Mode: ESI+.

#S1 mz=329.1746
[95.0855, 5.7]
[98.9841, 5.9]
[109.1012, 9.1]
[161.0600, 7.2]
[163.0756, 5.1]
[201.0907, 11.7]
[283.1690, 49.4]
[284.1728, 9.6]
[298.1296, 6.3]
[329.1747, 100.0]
Ion formula C20H25O4+; adduct and structure open. Estimated probability 1.00. tR 4.3 min.
Assigned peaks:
- 329.1747: C20H25O4+ precursor
- 283.1690: C19H23O2+ (loss of CH2O2)
- 201.0907: C13H13O2+
- 163.0756: C10H11O2+
- 161.0600: C10H9O2+
- 109.1012: C8H13+
- 95.0855: C7H11+

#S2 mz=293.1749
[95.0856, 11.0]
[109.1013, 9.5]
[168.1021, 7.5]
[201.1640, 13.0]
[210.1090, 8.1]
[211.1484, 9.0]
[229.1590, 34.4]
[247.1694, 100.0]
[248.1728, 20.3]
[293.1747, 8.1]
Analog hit: a known compound | CC(C(=O)O)=C1CCC2(C)CCC(O)C(C)C2C1=O | [M+H]+ | delta +26.0157 | +C2H2. That gives C17H24O4 ([M+H]+). The formula is firmer than the structure. tR 3.5 min.
Assigned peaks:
- 293.1747: C17H25O4+ precursor
- 247.1694: C16H23O2+ (loss of CH2O2)
- 229.1590: C16H21O+ (loss of CH2O2 + H2O)
- 211.1484: C16H19+ (loss of CH6O4)
- 201.1640: C15H21+ (loss of C2H4O4)
- 109.1013: C8H13+
- 95.0856: C7H11+

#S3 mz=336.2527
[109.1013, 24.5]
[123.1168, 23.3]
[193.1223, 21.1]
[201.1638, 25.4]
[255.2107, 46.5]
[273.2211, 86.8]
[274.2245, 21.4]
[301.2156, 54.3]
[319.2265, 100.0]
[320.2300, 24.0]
Ion formula C20H34NO3+; adduct and structure open. Likely class: Prenol lipids. Estimated probability 1.00. tR 4.4 min.
Assigned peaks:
- 319.2265: C20H31O3+ (loss of NH3)
- 301.2156: C20H29O2+ (loss of H2O + NH3)
- 273.2211: C19H29O+ (loss of CH5NO2)
- 255.2107: C19H27+ (loss of CH7NO3)
- 201.1638: C15H21+
- 193.1223: C12H17O2+
- 123.1168: C9H15+
- 109.1013: C8H13+

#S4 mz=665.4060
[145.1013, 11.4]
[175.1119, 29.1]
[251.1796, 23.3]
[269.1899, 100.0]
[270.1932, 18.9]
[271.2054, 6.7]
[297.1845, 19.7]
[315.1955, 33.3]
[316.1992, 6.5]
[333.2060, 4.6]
Ion formula C40H57O8+; adduct and structure open. Estimated probability 0.94. tR 3.4 min.
Assigned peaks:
- 333.2060: C20H29O4+
- 315.1955: C20H27O3+
- 297.1845: C20H25O2+
- 271.2054: C19H27O+
- 269.1899: C19H25O+
- 251.1796: C19H23+
- 175.1119: C12H15O+
- 145.1013: C11H13+

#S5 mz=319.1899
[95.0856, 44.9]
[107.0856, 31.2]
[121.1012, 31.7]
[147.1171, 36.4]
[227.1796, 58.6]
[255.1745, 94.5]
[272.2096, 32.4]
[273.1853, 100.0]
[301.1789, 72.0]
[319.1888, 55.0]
Likely formula C19H26O4 ([M+H]+, ion C19H27O4+). Estimated probability 0.93. tR 3.5 min.
Assigned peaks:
- 319.1888: C19H27O4+ precursor
- 301.1789: C19H25O3+ (loss of H2O)
- 273.1853: C18H25O2+ (loss of CH2O2)
- 255.1745: C18H23O+ (loss of CH2O2 + H2O)
- 227.1796: C17H23+ (loss of C2H4O4)
- 147.1171: C11H15+
- 121.1012: C9H13+
- 107.0856: C8H11+
- 95.0856: C7H11+

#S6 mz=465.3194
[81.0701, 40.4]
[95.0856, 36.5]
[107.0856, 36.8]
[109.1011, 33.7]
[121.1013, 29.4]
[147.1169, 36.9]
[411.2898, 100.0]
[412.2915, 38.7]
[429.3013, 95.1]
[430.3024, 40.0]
Best ion formula, uncertain: C27H45O6+. Estimated probability 0.88. tR 3.5 min.
Assigned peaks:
- 429.3013: C27H41O4+ (loss of 2 H2O)
- 411.2898: C27H39O3+ (loss of 3 H2O)
- 147.1169: C11H15+
- 121.1013: C9H13+
- 109.1011: C8H13+
- 107.0856: C8H11+
- 95.0856: C7H11+
- 81.0701: C6H9+

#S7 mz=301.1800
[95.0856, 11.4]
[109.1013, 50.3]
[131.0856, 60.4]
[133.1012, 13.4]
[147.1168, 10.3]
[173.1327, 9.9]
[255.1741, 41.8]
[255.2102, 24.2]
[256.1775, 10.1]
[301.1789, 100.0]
Likely formula C19H24O3 ([M+H]+, ion C19H25O3+). Likely class: Prenol lipids. Estimated probability 0.96. tR 4.8 min.
Assigned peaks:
- 301.1789: C19H25O3+ precursor
- 255.1741: C18H23O+ (loss of CH2O2)
- 173.1327: C13H17+
- 147.1168: C11H15+
- 133.1012: C10H13+
- 131.0856: C10H11+
- 109.1013: C8H13+
- 95.0856: C7H11+
Ranked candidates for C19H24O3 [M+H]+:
- Angustanoic acid G, CC(=O)c1ccc2c(c1)CCC1C(C)(C(=O)O)CCCC21C (0.49)
- something else (0.51)

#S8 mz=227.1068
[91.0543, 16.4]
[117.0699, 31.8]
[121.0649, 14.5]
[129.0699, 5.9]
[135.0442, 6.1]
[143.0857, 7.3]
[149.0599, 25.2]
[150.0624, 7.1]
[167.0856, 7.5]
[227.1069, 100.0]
Ion formula C15H15O2+; adduct and structure open. Estimated probability 1.00. tR 4.8 min.
Assigned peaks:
- 227.1069: C15H15O2+ precursor
- 167.0856: C13H11+ (loss of C2H4O2)
- 149.0599: C9H9O2+ (loss of C6H6)
- 143.0857: C11H11+ (loss of C4H4O2)
- 135.0442: C8H7O2+ (loss of C7H8)
- 129.0699: C10H9+ (loss of C5H6O2)
- 121.0649: C8H9O+
- 117.0699: C9H9+
- 91.0543: C7H7+

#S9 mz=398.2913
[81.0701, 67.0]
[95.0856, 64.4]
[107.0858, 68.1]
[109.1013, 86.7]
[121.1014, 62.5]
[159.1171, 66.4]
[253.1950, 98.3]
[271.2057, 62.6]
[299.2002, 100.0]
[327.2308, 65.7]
Likely formula C22H36O5 ([M+NH4]+, ion C22H40NO5+). Likely class: Steroids and steroid derivatives. Estimated probability 0.94. tR 3.4 min.
Assigned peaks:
- 327.2308: C22H31O2+ (loss of H9NO3)
- 299.2002: C20H27O2+ (loss of C2H13NO3)
- 271.2057: C19H27O+
- 253.1950: C19H25+
- 159.1171: C12H15+
- 121.1014: C9H13+
- 109.1013: C8H13+
- 107.0858: C8H11+
- 95.0856: C7H11+
- 81.0701: C6H9+
Ranked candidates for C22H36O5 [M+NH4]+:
- Dinorhyocholic acid, CC(C(=O)O)C1CCC2C3C(O)C(O)C4CC(O)CCC4(C)C3CCC12C (0.11)
- Dinoravicholic acid, CC(C(=O)O)C1C(O)CC2C3C(O)CC4CC(O)CCC4(C)C3CCC21C (0.07)
- CC(C(=O)O)C1CCC2C3CCC4CC(O)(O)CCC4(C)C3CC(O)C12C (0.04)
- something else (0.78)

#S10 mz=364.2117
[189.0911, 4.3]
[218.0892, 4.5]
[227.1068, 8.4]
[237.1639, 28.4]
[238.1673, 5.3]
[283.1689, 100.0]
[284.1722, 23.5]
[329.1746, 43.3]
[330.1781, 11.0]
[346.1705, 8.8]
Likely formula C20H26O5 ([M+NH4]+, ion C20H30NO5+). Likely class: Prenol lipids. Estimated probability 0.98. tR 4.0 min.
Assigned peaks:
- 329.1746: C20H25O4+ (loss of H2O + NH3)
- 283.1689: C19H23O2+ (loss of CH7NO3)
- 237.1639: C18H21+
- 189.0911: C12H13O2+
Ranked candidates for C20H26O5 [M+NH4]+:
- CC(C(=O)O)c1ccc2c(c1)C(O)CC1C(C)(C(=O)O)CCCC21C (in silico) (0.08)
- CC(CO)c1ccc2c(c1)C(=O)CC1C(C)(C(=O)O)CCC(O)C21C (0.05)
- something else (0.87)

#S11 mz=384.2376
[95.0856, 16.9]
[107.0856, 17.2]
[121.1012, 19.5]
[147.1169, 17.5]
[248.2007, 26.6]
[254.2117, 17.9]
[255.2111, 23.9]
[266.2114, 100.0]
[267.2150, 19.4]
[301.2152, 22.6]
Best ion formula, uncertain: C20H34NO6+. Estimated probability 0.76. tR 3.6 min.
Assigned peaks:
- 266.2114: C16H28NO2+
- 255.2111: C19H27+
- 254.2117: C15H28NO2+
- 248.2007: C16H26NO+
- 147.1169: C11H15+
- 121.1012: C9H13+
- 107.0856: C8H11+
- 95.0856: C7H11+

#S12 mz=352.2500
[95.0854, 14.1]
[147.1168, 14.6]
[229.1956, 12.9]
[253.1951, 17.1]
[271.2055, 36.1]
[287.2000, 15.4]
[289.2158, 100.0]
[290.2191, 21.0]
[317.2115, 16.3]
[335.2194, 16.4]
Likely formula C20H30O4 ([M+NH4]+, ion C20H34NO4+). Estimated probability 0.97. tR 4.4 min.
Assigned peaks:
- 317.2115: C20H29O3+ (loss of H2O + NH3)
- 289.2158: C19H29O2+ (loss of CH5NO2)
- 287.2000: C19H27O2+ (loss of CH7NO2)
- 271.2055: C19H27O+ (loss of CH7NO3)
- 253.1951: C19H25+ (loss of CH9NO4)
- 229.1956: C17H25+
- 147.1168: C11H15+
- 95.0854: C7H11+

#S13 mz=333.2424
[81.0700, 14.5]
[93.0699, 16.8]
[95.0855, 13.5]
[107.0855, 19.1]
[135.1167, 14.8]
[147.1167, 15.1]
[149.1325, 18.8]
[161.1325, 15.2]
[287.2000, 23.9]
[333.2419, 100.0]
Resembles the [M+H]+ spectrum of FA 20:5 ethyl ester (m/z 331.2632); the precursor differs by +O -CH2. Likely C21H32O3, observed as [M+H]+. The scaffold is a hypothesis. tR 3.7 min.
Assigned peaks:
- 333.2419: C21H33O3+ precursor
- 287.2000: C19H27O2+ (loss of C2H6O)
- 161.1325: C12H17+
- 149.1325: C11H17+
- 147.1167: C11H15+
- 135.1167: C10H15+
- 107.0855: C8H11+
- 95.0855: C7H11+
- 93.0699: C7H9+
- 81.0700: C6H9+

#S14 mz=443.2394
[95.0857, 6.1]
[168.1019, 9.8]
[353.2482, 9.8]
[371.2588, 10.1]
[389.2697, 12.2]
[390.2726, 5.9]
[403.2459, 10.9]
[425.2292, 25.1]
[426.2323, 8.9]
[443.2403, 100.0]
Likely formula C24H36O6 ([M+Na]+, ion C24H36NaO6+). Estimated probability 0.96. tR 3.4 min.
Assigned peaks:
- 443.2403: C24H36NaO6+ precursor
- 425.2292: C24H34NaO5+ (loss of H2O)
- 95.0857: C7H11+

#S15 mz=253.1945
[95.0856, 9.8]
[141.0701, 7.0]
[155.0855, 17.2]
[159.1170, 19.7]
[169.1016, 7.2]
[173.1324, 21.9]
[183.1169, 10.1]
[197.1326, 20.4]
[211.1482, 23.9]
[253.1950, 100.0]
Ion formula C19H25+; adduct and structure open. Estimated probability 1.00. tR 4.7 min.
Assigned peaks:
- 253.1950: C19H25+ precursor
- 211.1482: C16H19+ (loss of C3H6)
- 197.1326: C15H17+ (loss of C4H8)
- 183.1169: C14H15+ (loss of C5H10)
- 173.1324: C13H17+ (loss of C6H8)
- 169.1016: C13H13+ (loss of C6H12)
- 159.1170: C12H15+ (loss of C7H10)
- 155.0855: C12H11+ (loss of C7H14)
- 141.0701: C11H9+
- 95.0856: C7H11+

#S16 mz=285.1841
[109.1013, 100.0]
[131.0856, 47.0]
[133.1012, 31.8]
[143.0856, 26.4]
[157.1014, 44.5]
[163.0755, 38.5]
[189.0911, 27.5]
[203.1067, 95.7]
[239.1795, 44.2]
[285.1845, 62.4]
Ion formula C19H25O2+; adduct and structure open. Estimated probability 1.00. tR 4.6 min.
Assigned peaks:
- 285.1845: C19H25O2+ precursor
- 239.1795: C18H23+ (loss of CH2O2)
- 203.1067: C13H15O2+ (loss of C6H10)
- 189.0911: C12H13O2+ (loss of C7H12)
- 163.0755: C10H11O2+
- 157.1014: C12H13+
- 143.0856: C11H11+
- 133.1012: C10H13+
- 131.0856: C10H11+
- 109.1013: C8H13+

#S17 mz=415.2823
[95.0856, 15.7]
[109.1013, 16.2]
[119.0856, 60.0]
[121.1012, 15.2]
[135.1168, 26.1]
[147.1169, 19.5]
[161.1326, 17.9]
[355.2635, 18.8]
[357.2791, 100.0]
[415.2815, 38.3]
Formula C24H40O4, ion [M+Na]+. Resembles ChenoDeoxyCholic acid (CC(CCC(=O)O)C1CCC2C3C(O)CC4CC(O)CCC4(C)C3CCC12C) but not peak for peak; possibly an isomer. Could also be CC(CCC(=O)O)C1CCC2C3CCC4C(O)C(O)CCC4(C)C3CCC12C. Compound class: Lipids and lipid-like molecules / Steroids and steroid derivatives. tR 4.7 min.
Assigned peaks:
- 415.2815: C24H40NaO4+ precursor
- 357.2791: C24H37O2+ (loss of H3NaO2)
- 161.1326: C12H17+
- 147.1169: C11H15+
- 135.1168: C10H15+
- 121.1012: C9H13+
- 119.0856: C9H11+
- 109.1013: C8H13+
- 95.0856: C7H11+

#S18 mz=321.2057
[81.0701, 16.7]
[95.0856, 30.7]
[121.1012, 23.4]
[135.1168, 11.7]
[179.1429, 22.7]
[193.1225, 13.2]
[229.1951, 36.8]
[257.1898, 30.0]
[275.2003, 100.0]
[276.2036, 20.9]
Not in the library, but it fragments like Gibberellin A12 (C=C1CC23CC1CCC2C1(C)CCCC(C)(C(=O)O)C1C3C(=O)O) offset by -12.0000 = -C. So [M+H]+ of C19H28O4. The link is tentative. tR 4.3 min.
Assigned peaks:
- 275.2003: C18H27O2+ (loss of CH2O2)
- 257.1898: C18H25O+ (loss of CH2O2 + H2O)
- 229.1951: C17H25+ (loss of C2H4O4)
- 193.1225: C12H17O2+
- 135.1168: C10H15+
- 121.1012: C9H13+
- 95.0856: C7H11+
- 81.0701: C6H9+

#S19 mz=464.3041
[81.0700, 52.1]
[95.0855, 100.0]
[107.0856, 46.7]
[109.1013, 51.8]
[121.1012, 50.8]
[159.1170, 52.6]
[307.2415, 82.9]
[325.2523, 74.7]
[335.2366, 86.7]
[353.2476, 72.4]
Likely formula C26H41NO6 ([M+H]+, ion C26H42NO6+). Likely class: Steroids and steroid derivatives. Estimated probability 0.94. tR 3.6 min.
Assigned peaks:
- 353.2476: C24H33O2+
- 335.2366: C24H31O+
- 325.2523: C23H33O+
- 307.2415: C23H31+
- 159.1170: C12H15+
- 121.1012: C9H13+
- 109.1013: C8H13+
- 107.0856: C8H11+
- 95.0855: C7H11+
- 81.0700: C6H9+
Ranked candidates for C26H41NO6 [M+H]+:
- CC(=CCC(=O)NCC(=O)O)C1CCC2C3C(O)C(O)C4CC(O)CCC4(C)C3CCC12C (in silico) (0.11)
- something else (0.89)

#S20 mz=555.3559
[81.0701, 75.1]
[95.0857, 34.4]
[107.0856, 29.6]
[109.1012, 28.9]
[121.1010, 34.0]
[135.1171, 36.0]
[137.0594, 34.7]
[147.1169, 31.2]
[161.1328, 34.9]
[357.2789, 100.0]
Likely formula C30H50O9 ([M+H]+, ion C30H51O9+). Likely class: Steroids and steroid derivatives. Estimated probability 0.92. tR 4.0 min.
Assigned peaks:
- 357.2789: C24H37O2+
- 161.1328: C12H17+
- 147.1169: C11H15+
- 137.0594: C8H9O2+
- 135.1171: C10H15+
- 121.1010: C9H13+
- 109.1012: C8H13+
- 107.0856: C8H11+
- 95.0857: C7H11+
- 81.0701: C6H9+
Ranked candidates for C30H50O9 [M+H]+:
- CC(CCC(=O)O)C1CCC2C3CC(OC4OC(CO)C(O)C(O)C4O)C4CC(O)CCC4(C)C3CCC12C (0.10)
- CC(CCC(=O)O)C1CCC2C3CCC4CC(OC5OC(CO)C(O)C(O)C5O)CCC4(C)C3CC(O)C12C (0.05)
- something else (0.85)

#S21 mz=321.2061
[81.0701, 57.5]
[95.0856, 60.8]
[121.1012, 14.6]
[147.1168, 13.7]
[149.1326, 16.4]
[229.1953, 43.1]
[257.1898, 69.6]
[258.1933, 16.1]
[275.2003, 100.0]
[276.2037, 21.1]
Likely formula C19H28O4 ([M+H]+, ion C19H29O4+). Estimated probability 0.93. tR 4.8 min.
Assigned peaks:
- 275.2003: C18H27O2+ (loss of CH2O2)
- 257.1898: C18H25O+ (loss of CH2O2 + H2O)
- 229.1953: C17H25+ (loss of C2H4O4)
- 149.1326: C11H17+
- 147.1168: C11H15+
- 121.1012: C9H13+
- 95.0856: C7H11+
- 81.0701: C6H9+

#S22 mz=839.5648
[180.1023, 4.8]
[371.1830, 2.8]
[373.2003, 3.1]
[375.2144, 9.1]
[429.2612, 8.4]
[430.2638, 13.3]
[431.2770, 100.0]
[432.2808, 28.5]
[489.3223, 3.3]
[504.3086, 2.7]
Ion formula C48H80NaO10+; adduct and structure open. Likely class: Steroids and steroid derivatives. Estimated probability 1.00. tR 3.8 min.
Assigned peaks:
- 375.2144: C20H32NaO5+

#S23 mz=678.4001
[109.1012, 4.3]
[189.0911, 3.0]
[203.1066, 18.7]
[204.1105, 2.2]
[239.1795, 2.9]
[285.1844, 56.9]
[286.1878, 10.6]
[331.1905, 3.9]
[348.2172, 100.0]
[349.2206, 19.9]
Ion formula C40H56NO8+; adduct and structure open. Another ion of the same compound would help confirm this. Estimated probability 0.98. tR 4.5 min.
Assigned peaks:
- 348.2172: C20H30NO4+
- 285.1844: C19H25O2+
- 203.1066: C13H15O2+
- 109.1012: C8H13+

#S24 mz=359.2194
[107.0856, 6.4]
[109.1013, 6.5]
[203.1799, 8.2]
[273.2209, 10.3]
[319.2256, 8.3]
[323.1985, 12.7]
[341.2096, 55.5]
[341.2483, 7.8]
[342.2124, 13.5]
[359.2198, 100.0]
Likely formula C20H32O4 ([M+Na]+, ion C20H32NaO4+). Estimated probability 1.00. tR 3.9 min.
Assigned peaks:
- 359.2198: C20H32NaO4+ precursor
- 341.2096: C20H30NaO3+ (loss of H2O)
- 273.2209: C19H29O+ (loss of CH3NaO3)
- 203.1799: C15H23+
- 109.1013: C8H13+
- 107.0856: C8H11+
Ranked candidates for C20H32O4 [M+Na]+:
- Prostaglandin A1, CCCCCC(O)C=CC1C=CC(=O)C1CCCCCCC(=O)O (0.15)
- CC(C)=CCCC(=CCCC(C)=CCCC(=CCO)CO)C(=O)O (0.05)
- CC1CCC2(C)C(CO)=CCCC2C1(C)CCC(=CC(=O)O)CO (0.03)
- something else (0.77)

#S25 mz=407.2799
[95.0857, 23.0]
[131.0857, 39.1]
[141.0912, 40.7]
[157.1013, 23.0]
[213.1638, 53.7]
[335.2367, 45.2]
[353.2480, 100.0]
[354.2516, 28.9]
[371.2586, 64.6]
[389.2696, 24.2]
Tentative: 3-alpha-7-beta-12-keto (C24H38O5, [M+H]+), CC(CCC(=O)O)C1CCC2C3C(O)CC4CC(O)CCC4(C)C3CC(=O)C12C, or a close isomer. Ambiguous: CC(CCC(=O)O)C1CCC2C3C(=O)C(O)C4CC(O)CCC4(C)C3CCC12C fits too. Belongs to Steroids and steroid derivatives. tR 4.2 min.
Assigned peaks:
- 389.2696: C24H37O4+ (loss of H2O)
- 371.2586: C24H35O3+ (loss of 2 H2O)
- 353.2480: C24H33O2+ (loss of 3 H2O)
- 335.2367: C24H31O+ (loss of H8O4)
- 213.1638: C16H21+
- 157.1013: C12H13+
- 131.0857: C10H11+
- 95.0857: C7H11+

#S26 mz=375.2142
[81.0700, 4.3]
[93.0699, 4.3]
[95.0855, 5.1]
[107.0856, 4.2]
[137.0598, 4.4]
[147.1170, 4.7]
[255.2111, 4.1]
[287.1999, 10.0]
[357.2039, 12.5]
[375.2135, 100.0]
Likely formula C20H32O5 ([M+Na]+, ion C20H32NaO5+). Estimated probability 0.99. tR 3.6 min.
Assigned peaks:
- 375.2135: C20H32NaO5+ precursor
- 357.2039: C20H30NaO4+ (loss of H2O)
- 255.2111: C19H27+
- 147.1170: C11H15+
- 137.0598: C8H9O2+
- 107.0856: C8H11+
- 95.0855: C7H11+
- 93.0699: C7H9+
- 81.0700: C6H9+

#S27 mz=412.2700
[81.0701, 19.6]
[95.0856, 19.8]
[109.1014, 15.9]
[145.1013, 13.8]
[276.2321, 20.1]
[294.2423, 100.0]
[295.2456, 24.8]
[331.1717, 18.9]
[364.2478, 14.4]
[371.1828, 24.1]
Ion formula C22H38NO6+; adduct and structure open. Estimated probability 0.97. tR 4.2 min.
Assigned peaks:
- 364.2478: C21H34NO4+ (loss of CH4O2)
- 294.2423: C18H32NO2+
- 276.2321: C18H30NO+
- 145.1013: C11H13+
- 109.1014: C8H13+
- 95.0856: C7H11+
- 81.0701: C6H9+

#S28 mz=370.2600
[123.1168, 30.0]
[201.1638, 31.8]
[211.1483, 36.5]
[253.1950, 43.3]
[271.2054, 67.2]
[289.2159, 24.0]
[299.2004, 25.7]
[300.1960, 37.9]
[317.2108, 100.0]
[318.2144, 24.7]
Ion formula C20H36NO5+; adduct and structure open. Estimated probability 0.99. tR 3.9 min.
Assigned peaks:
- 317.2108: C20H29O3+ (loss of 2 H2O + NH3)
- 300.1960: C19H26NO2+ (loss of CH10O3)
- 299.2004: C20H27O2+ (loss of H9NO3)
- 289.2159: C19H29O2+ (loss of CH7NO3)
- 271.2054: C19H27O+ (loss of CH9NO4)
- 253.1950: C19H25+
- 201.1638: C15H21+
- 123.1168: C9H15+

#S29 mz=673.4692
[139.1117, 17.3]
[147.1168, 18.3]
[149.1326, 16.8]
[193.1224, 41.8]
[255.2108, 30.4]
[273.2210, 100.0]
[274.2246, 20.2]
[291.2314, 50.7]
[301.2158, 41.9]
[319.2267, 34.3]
Ion formula C40H65O8+; adduct and structure open. Estimated probability 0.91. tR 4.3 min.
Assigned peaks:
- 319.2267: C20H31O3+
- 301.2158: C20H29O2+
- 291.2314: C19H31O2+
- 273.2210: C19H29O+
- 255.2108: C19H27+
- 193.1224: C12H17O2+
- 149.1326: C11H17+
- 147.1168: C11H15+
- 139.1117: C9H15O+

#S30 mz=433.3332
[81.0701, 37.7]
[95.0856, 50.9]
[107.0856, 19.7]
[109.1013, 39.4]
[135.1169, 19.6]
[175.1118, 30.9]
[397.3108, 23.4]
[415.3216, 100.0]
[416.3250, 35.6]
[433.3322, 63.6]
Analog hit: cholestan-6-oxo-3,5-diol (LMST01010126) | CC(C)CCCC(C)C1CCC2C3CC(=O)C4(O)CC(O)CCC4(C)C3CCC12C | [M+H-H2O]+ | delta +31.9898 | +O2. Ion formula C27H45O4+. Probably two more oxygens; the site is not known. The link is tentative. tR 4.3 min.
Assigned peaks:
- 433.3322: C27H45O4+ precursor
- 415.3216: C27H43O3+ (loss of H2O)
- 397.3108: C27H41O2+ (loss of 2 H2O)
- 175.1118: C12H15O+
- 135.1169: C10H15+
- 109.1013: C8H13+
- 107.0856: C8H11+
- 95.0856: C7H11+
- 81.0701: C6H9+

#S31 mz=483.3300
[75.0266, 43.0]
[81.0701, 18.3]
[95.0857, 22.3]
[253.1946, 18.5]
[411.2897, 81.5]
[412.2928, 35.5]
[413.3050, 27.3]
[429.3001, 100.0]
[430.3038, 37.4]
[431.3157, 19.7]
Likely formula C27H46O7 ([M+H]+, ion C27H47O7+). Likely class: Steroids and steroid derivatives. Estimated probability 0.95. tR 3.9 min.
Assigned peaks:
- 429.3001: C27H41O4+ (loss of 3 H2O)
- 411.2897: C27H39O3+ (loss of H8O4)
- 253.1946: C19H25+
- 95.0857: C7H11+
- 81.0701: C6H9+

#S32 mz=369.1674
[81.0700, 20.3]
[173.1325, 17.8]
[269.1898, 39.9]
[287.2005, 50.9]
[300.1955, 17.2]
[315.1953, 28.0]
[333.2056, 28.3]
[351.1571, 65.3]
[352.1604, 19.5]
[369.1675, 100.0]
Ion formula C20H26NaO5+; adduct and structure open. Estimated probability 0.90. tR 4.0 min.
Assigned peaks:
- 369.1675: C20H26NaO5+ precursor
- 351.1571: C20H24NaO4+ (loss of H2O)
- 173.1325: C13H17+
- 81.0700: C6H9+

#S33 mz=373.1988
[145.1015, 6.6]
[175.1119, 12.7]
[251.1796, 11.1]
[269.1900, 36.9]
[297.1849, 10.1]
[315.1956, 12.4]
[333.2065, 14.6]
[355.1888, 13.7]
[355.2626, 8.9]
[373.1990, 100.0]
Likely formula C20H30O5 ([M+Na]+, ion C20H30NaO5+). Estimated probability 0.95. tR 3.4 min.
Assigned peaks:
- 373.1990: C20H30NaO5+ precursor
- 355.1888: C20H28NaO4+ (loss of H2O)
- 333.2065: C20H29O4+ (loss of HNaO)
- 315.1956: C20H27O3+ (loss of H3NaO2)
- 297.1849: C20H25O2+ (loss of H5NaO3)
- 269.1900: C19H25O+
- 251.1796: C19H23+
- 175.1119: C12H15O+
- 145.1015: C11H13+

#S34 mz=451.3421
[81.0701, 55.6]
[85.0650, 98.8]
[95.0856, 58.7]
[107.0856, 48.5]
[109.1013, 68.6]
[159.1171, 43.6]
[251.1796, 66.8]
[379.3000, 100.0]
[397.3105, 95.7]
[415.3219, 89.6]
Likely formula C27H46O5 ([M+H]+, ion C27H47O5+). Likely class: Steroids and steroid derivatives. Estimated probability 0.71. tR 3.9 min.
Assigned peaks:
- 415.3219: C27H43O3+ (loss of 2 H2O)
- 397.3105: C27H41O2+ (loss of 3 H2O)
- 379.3000: C27H39O+ (loss of H8O4)
- 159.1171: C12H15+
- 109.1013: C8H13+
- 107.0856: C8H11+
- 95.0856: C7H11+
- 85.0650: C5H9O+
- 81.0701: C6H9+

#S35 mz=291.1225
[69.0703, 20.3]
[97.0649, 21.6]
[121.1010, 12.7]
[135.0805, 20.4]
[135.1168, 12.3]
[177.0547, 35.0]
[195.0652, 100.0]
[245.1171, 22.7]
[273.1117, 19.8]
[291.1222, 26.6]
Likely formula C16H18O5 ([M+H]+, ion C16H19O5+). Estimated probability 0.78. tR 4.1 min.
Assigned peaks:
- 291.1222: C16H19O5+ precursor
- 273.1117: C16H17O4+ (loss of H2O)
- 245.1171: C15H17O3+ (loss of CH2O2)
- 195.0652: C10H11O4+ (loss of C6H8O)
- 177.0547: C10H9O3+
- 135.1168: C10H15+
- 135.0805: C9H11O+
- 121.1010: C9H13+
- 97.0649: C6H9O+
- 69.0703: C5H9+

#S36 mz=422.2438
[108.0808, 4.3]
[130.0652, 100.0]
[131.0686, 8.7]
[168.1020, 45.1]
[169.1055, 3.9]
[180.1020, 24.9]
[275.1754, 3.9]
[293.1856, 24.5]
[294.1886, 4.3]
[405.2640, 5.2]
Likely formula C25H31N3O3 ([M+H]+, ion C25H32N3O3+). Estimated probability 0.90. tR 4.2 min.
Assigned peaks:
- 293.1856: C16H25N2O3+
- 180.1020: C10H14NO2+
- 168.1020: C9H14NO2+
- 130.0652: C9H8N+
- 108.0808: C7H10N+

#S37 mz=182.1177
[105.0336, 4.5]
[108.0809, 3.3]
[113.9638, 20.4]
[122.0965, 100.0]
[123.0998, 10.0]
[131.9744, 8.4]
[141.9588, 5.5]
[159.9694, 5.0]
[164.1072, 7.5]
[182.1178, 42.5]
Likely formula C10H15NO2 ([M+H]+, ion C10H16NO2+). Estimated probability 0.98. tR 3.5 min.
Assigned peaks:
- 182.1178: C10H16NO2+ precursor
- 164.1072: C10H14NO+ (loss of H2O)
- 122.0965: C8H12N+ (loss of C2H4O2)
- 105.0336: C7H5O+ (loss of C3H11NO)
Ranked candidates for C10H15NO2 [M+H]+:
- 3-(2,4,5-trimethyl-1H-pyrrol-3-yl)propanoic acid, Cc1[nH]c(C)c(CCC(=O)O)c1C (0.13)
- 3-(3,4,5-trimethyl-1H-pyrrol-2-yl)propanoic acid, Cc1[nH]c(CCC(=O)O)c(C)c1C (0.06)
- something else (0.81)

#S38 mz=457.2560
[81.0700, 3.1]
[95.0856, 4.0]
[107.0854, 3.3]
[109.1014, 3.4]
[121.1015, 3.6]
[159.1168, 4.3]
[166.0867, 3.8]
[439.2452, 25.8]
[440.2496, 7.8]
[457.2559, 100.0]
Likely formula C25H38O6 ([M+Na]+, ion C25H38NaO6+). Likely class: Prenol lipids. Estimated probability 0.96. tR 3.6 min.
Assigned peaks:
- 457.2559: C25H38NaO6+ precursor
- 439.2452: C25H36NaO5+ (loss of H2O)
- 159.1168: C12H15+
- 121.1015: C9H13+
- 109.1014: C8H13+
- 107.0854: C8H11+
- 95.0856: C7H11+
- 81.0700: C6H9+

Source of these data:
Source: Rattus norvegicus
Mass spectrometer: Q Exactive
Preparation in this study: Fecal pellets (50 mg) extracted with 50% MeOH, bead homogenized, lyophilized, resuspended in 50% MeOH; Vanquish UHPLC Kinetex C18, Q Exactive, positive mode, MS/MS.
Material: feces
Data set: ONR RatStudy
Repository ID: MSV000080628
